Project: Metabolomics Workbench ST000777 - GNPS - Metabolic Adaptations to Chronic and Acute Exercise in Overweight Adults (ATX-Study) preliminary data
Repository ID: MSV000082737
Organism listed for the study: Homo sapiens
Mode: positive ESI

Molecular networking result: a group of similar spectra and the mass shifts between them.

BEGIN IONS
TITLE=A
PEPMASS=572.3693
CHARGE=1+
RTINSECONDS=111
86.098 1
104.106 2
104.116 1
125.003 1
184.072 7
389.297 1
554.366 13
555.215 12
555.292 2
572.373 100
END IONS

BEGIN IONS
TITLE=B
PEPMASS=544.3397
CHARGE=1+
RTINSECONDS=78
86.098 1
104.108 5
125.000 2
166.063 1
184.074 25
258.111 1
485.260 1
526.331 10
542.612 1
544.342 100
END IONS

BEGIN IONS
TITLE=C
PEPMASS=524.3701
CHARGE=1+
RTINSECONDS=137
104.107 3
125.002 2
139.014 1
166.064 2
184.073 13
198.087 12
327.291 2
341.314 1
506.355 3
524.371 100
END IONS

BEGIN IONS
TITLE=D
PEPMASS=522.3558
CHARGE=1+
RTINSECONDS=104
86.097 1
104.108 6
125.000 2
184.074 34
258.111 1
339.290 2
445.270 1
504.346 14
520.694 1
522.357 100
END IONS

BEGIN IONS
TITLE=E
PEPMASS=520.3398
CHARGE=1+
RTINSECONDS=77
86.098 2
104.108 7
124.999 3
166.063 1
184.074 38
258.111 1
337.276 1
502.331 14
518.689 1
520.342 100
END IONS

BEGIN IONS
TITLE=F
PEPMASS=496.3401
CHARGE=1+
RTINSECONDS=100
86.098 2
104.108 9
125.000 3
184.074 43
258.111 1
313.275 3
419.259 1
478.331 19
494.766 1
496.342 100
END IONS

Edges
F to D: +26.016, +C2H2
F to E: +24.000, +C2
F to B: +48.000, +C4
F to A: +76.029, +C6H4
F to C: +28.030, +C2H4

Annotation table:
F: [M+H]+ of LPC 16:0, C24H50NO7P (rule-based lipid annotation).
D: Fragments are those of a lysophosphatidylcholine. Mass fits LPC 18:1, C26H52NO7P, as [M+H]+.
E: Main product ions: 502.331 C26H49NO6P+, 184.074 C5H15NO4P+, 104.108 C5H14NO+. LPC 18:2, C26H50NO7P, [M+H]+; lysophosphatidylcholine by its class-specific fragments. Double-bond position and branching are not determined.
B: Fragments are those of a lysophosphatidylcholine. Mass fits LPC 20:4, C28H50NO7P, as [M+H]+. Double-bond position and branching are not determined.
A: Fragments are those of a lysophosphatidylcholine. Mass fits LPC 22:4, C30H54NO7P, as [M+H]+.
C: [M+H]+ of LPC 18:0, C26H54NO7P (rule-based lipid annotation).
